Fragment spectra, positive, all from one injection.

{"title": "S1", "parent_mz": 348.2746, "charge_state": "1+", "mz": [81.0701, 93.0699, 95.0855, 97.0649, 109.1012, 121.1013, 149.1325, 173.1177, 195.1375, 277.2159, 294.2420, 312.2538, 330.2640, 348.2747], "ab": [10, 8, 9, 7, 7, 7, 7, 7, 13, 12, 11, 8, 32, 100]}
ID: Ion C18H38NO5+, likely [M+H]+ of C18H37NO5; structure open. tR 453 s.
Annotated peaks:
348.2747: C18H38NO5+ precursor
330.2640: C18H36NO4+
312.2538: C18H34NO3+
294.2420: C18H32NO2+
277.2159: C18H29O2+
173.1177: C9H17O3+
149.1325: C11H17+
121.1013: C9H13+
109.1012: C8H13+
97.0649: C6H9O+
95.0855: C7H11+
93.0699: C7H9+
81.0701: C6H9+

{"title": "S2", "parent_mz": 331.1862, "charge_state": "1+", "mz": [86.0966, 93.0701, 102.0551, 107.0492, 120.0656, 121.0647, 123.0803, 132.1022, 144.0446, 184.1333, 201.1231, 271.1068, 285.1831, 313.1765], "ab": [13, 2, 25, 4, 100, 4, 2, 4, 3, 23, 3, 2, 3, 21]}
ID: Ion C15H27N2O6+, likely [M+H]+ of C15H26N2O6; structure open. tR 382 s.
Annotated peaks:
313.1765: C15H25N2O5+
184.1333: C10H18NO2+
121.0647: C8H9O+
120.0656: C4H10NO3+
102.0551: C4H8NO2+
86.0966: C5H12N+

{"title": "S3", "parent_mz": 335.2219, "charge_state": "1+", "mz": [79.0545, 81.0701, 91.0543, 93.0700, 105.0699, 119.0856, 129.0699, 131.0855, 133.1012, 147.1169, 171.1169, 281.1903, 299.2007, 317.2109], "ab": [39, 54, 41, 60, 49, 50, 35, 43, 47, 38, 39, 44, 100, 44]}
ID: Ion formula C20H31O4+; adduct and structure open. tR 469 s.
Annotated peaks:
317.2109: C20H29O3+
299.2007: C20H27O2+
281.1903: C20H25O+
171.1169: C13H15+
147.1169: C11H15+
133.1012: C10H13+
131.0855: C10H11+
129.0699: C10H9+
119.0856: C9H11+
105.0699: C8H9+
93.0700: C7H9+
91.0543: C7H7+
81.0701: C6H9+
79.0545: C6H7+

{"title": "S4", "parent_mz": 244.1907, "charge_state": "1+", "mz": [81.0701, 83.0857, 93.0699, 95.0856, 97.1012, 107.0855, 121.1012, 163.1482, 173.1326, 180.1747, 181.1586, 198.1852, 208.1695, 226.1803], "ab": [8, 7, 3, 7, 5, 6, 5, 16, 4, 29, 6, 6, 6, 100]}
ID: Ion C13H26NO3+, likely [M+H]+ of C13H25NO3; structure open. Class: Fatty Acyls. tR 444 s.
Structure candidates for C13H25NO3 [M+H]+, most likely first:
13-amino-13-oxotridecanoic acid, NC(=O)CCCCCCCCCCCC(=O)O (in silico) 0.21
none of these 0.79
Annotated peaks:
226.1803: C13H24NO2+
208.1695: C13H22NO+
198.1852: C12H24NO+
181.1586: C12H21O+
180.1747: C12H22N+
173.1326: C13H17+
163.1482: C12H19+
121.1012: C9H13+
107.0855: C8H11+
97.1012: C7H13+
95.0856: C7H11+
83.0857: C6H11+
81.0701: C6H9+

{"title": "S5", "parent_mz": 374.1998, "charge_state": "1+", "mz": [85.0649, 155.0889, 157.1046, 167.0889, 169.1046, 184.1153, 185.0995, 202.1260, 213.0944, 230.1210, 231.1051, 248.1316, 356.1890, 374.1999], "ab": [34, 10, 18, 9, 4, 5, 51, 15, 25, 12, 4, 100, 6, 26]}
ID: Ion C18H32NO5S+, likely [M+H]+ of C18H31NO5S; structure open. tR 461 s.
Annotated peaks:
374.1999: C18H32NO5S+ precursor
356.1890: C18H30NO4S+
248.1316: C11H22NO3S+
231.1051: C11H19O3S+
230.1210: C11H20NO2S+
213.0944: C11H17O2S+
202.1260: C10H20NOS+
185.0995: C10H17OS+
184.1153: C10H18NS+
167.0889: C10H15S+
157.1046: C9H17S+
155.0889: C9H15S+
85.0649: C5H9O+

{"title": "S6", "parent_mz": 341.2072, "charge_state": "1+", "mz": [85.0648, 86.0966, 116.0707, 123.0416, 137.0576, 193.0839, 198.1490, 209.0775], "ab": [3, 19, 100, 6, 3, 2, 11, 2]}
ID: Ion C17H29N2O5+, likely [M+H]+ of C17H28N2O5; structure open. Class: Carboxylic acids and derivatives. tR 497 s.
Structure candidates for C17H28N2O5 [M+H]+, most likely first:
CCC(C)C(=O)C(=O)NC(C(=O)N1CCCC1C(=O)O)C(C)CC (in silico) 0.08
CCC(C)C(NC(=O)C(=O)CC(C)C)C(=O)N1CCCC1C(=O)O (in silico) 0.03
none of these 0.89
Annotated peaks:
198.1490: C11H20NO2+
116.0707: C5H10NO2+
86.0966: C5H12N+

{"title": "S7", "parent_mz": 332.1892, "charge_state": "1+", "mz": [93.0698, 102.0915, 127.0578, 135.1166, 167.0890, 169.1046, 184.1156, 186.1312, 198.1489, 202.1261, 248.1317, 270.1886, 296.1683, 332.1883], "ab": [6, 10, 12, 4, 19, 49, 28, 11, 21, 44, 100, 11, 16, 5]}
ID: Ion C16H30NO4S+, likely [M+H]+ of C16H29NO4S; structure open. tR 411 s.
Annotated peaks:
332.1883: C16H30NO4S+ precursor
296.1683: C16H26NO2S+
270.1886: C15H28NOS+
248.1317: C11H22NO3S+
202.1261: C10H20NOS+
198.1489: C11H20NO2+
186.1312: C10H20NS+
184.1156: C10H18NS+
169.1046: C10H17S+
167.0890: C10H15S+
135.1166: C10H15+
127.0578: C7H11S+
102.0915: C5H12NO+
93.0698: C7H9+

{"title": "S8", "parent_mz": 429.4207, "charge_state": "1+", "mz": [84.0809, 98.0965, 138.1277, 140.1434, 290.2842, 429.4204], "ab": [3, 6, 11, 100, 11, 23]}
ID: Ion formula C29H53N2+; adduct and structure open. tR 479 s.
Annotated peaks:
429.4204: C29H53N2+ precursor
290.2842: C20H36N+
140.1434: C9H18N+
138.1277: C9H16N+
98.0965: C6H12N+

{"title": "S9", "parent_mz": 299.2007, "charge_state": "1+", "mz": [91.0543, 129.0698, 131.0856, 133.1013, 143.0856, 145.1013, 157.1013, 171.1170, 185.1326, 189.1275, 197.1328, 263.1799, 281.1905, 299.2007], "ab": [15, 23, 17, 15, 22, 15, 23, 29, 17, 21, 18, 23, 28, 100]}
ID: Ion formula C20H27O2+; adduct and structure open. May be an in-source fragment of S3. tR 469 s.
Annotated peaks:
299.2007: C20H27O2+ precursor
281.1905: C20H25O+
263.1799: C20H23+
197.1328: C15H17+
189.1275: C13H17O+
185.1326: C14H17+
171.1170: C13H15+
157.1013: C12H13+
145.1013: C11H13+
143.0856: C11H11+
133.1013: C10H13+
131.0856: C10H11+
129.0698: C10H9+
91.0543: C7H7+

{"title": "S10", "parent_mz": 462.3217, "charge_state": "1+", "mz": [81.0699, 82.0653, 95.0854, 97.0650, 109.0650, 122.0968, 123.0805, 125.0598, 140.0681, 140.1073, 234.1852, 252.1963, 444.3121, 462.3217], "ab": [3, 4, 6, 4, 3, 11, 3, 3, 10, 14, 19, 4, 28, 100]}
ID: Ion formula C27H44NO5+; adduct and structure open. tR 465 s.
Annotated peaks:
462.3217: C27H44NO5+ precursor
444.3121: C27H42NO4+
252.1963: C15H26NO2+
234.1852: C15H24NO+
140.1073: C8H14NO+
125.0598: C7H9O2+
123.0805: C8H11O+
122.0968: C8H12N+
109.0650: C7H9O+
97.0650: C6H9O+
95.0854: C7H11+
82.0653: C5H8N+
81.0699: C6H9+

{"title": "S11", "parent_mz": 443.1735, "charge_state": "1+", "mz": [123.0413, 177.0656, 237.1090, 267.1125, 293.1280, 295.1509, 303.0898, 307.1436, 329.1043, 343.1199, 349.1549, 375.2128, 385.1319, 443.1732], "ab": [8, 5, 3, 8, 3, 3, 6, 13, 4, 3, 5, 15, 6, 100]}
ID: Unknown. tR 451 s.

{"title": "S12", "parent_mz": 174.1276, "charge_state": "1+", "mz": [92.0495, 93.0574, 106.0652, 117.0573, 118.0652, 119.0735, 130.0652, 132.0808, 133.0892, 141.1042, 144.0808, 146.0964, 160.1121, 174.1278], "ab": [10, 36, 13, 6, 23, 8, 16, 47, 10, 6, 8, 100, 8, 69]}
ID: Ion formula C12H16N+; adduct and structure open. tR 400 s.
Annotated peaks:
174.1278: C12H16N+ precursor
160.1121: C11H14N+
146.0964: C10H12N+
144.0808: C10H10N+
132.0808: C9H10N+
130.0652: C9H8N+
118.0652: C8H8N+
106.0652: C7H8N+
93.0574: C6H7N+•
92.0495: C6H6N+

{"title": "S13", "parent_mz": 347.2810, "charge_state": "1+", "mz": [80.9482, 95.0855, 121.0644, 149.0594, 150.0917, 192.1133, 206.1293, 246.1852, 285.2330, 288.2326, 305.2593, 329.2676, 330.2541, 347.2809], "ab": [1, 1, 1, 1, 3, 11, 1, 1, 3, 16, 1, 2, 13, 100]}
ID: Ion formula C20H35N4O+; adduct and structure open. tR 492 s.
Annotated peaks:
347.2809: C20H35N4O+ precursor
330.2541: C20H32N3O+
305.2593: C19H33N2O+
288.2326: C19H30NO+
285.2330: C19H29N2+
246.1852: C16H24NO+
206.1293: C11H16N3O+
192.1133: C10H14N3O+
150.0917: C9H12NO+
121.0644: C8H9O+
95.0855: C7H11+

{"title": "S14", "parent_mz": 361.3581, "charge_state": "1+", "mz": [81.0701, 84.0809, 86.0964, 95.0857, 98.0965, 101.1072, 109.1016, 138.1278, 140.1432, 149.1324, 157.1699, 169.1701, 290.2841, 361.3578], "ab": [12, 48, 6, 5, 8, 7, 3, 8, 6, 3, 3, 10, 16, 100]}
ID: Ion C24H45N2+, likely [M+H]+ of C24H44N2; structure open. tR 481 s.
Annotated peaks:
361.3578: C24H45N2+ precursor
290.2841: C20H36N+
169.1701: C10H21N2+
157.1699: C9H21N2+
149.1324: C11H17+
140.1432: C9H18N+
138.1278: C9H16N+
109.1016: C8H13+
101.1072: C5H13N2+
98.0965: C6H12N+
95.0857: C7H11+
86.0964: C5H12N+
84.0809: C5H10N+
81.0701: C6H9+

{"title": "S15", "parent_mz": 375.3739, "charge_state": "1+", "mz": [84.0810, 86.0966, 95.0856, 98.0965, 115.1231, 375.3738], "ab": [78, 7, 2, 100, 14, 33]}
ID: Formula only (level 4): ion C25H47N2+; adduct uncertain. tR 495 s.
Annotated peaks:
375.3738: C25H47N2+ precursor
115.1231: C6H15N2+
98.0965: C6H12N+
86.0966: C5H12N+
84.0810: C5H10N+

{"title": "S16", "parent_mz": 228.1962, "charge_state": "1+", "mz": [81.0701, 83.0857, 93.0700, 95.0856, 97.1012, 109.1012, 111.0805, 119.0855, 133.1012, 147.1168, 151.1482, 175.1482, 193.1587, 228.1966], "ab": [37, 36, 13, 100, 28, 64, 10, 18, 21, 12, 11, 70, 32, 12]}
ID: Ion formula C13H26NO2+; adduct and structure open. tR 494 s.
Annotated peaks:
228.1966: C13H26NO2+ precursor
193.1587: C13H21O+
175.1482: C13H19+
151.1482: C11H19+
147.1168: C11H15+
133.1012: C10H13+
119.0855: C9H11+
111.0805: C7H11O+
109.1012: C8H13+
97.1012: C7H13+
95.0856: C7H11+
93.0700: C7H9+
83.0857: C6H11+
81.0701: C6H9+

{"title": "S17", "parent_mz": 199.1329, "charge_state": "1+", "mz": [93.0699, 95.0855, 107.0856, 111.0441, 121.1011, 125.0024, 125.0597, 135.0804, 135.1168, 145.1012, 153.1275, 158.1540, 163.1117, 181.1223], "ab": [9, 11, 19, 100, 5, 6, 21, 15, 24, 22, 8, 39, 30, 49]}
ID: Ion C11H19O3+, likely [M+H]+ of C11H18O3; structure open. tR 487 s.
Annotated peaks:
181.1223: C11H17O2+
163.1117: C11H15O+
153.1275: C10H17O+
145.1012: C11H13+
135.1168: C10H15+
135.0804: C9H11O+
125.0597: C7H9O2+
121.1011: C9H13+
111.0441: C6H7O2+
107.0856: C8H11+
95.0855: C7H11+
93.0699: C7H9+

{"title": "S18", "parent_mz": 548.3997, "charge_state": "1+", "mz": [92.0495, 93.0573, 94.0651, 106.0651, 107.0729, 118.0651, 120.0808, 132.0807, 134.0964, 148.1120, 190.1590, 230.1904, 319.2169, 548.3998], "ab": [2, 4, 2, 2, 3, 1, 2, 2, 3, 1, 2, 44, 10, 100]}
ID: Unknown. tR 415 s.

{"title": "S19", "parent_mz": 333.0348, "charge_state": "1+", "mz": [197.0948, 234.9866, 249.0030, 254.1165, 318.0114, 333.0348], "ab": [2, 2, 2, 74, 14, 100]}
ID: Ion C14H14BrN4O+, likely [M+H]+ of C14H13BrN4O; structure open. tR 387 s.
Structure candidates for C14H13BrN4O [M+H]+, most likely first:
[H]N=C1N(C)C(=O)C(=Cc2c[nH]c3cc(Br)ccc23)N1C 0.30
CNC1=NC(=Cc2c[nH]c3cc(Br)ccc23)C(=O)N1C 0.17
CNc1nc(O)c(C=C2C=Nc3c(Br)cccc32)n1C 0.03
none of these 0.50
Annotated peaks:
333.0348: C14H14BrN4O+ precursor
318.0114: C13H11BrN4O+•
254.1165: C14H14N4O+•

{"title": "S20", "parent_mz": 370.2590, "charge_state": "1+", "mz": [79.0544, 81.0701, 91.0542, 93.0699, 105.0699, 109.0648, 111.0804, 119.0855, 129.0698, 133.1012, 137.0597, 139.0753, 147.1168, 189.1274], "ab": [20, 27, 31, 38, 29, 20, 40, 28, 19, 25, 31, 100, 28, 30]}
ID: Ion formula C20H36NO5+; adduct and structure open. tR 475 s.
Annotated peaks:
189.1274: C13H17O+
147.1168: C11H15+
139.0753: C8H11O2+
137.0597: C8H9O2+
133.1012: C10H13+
129.0698: C10H9+
119.0855: C9H11+
111.0804: C7H11O+
109.0648: C7H9O+
105.0699: C8H9+
93.0699: C7H9+
91.0542: C7H7+
81.0701: C6H9+
79.0544: C6H7+

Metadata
Organism listed for the study: Coral
Mass spectrometer: Q Exactive
Data set: Coral Organelles
Keywords: Coral, non-targted metabolomics
MassIVE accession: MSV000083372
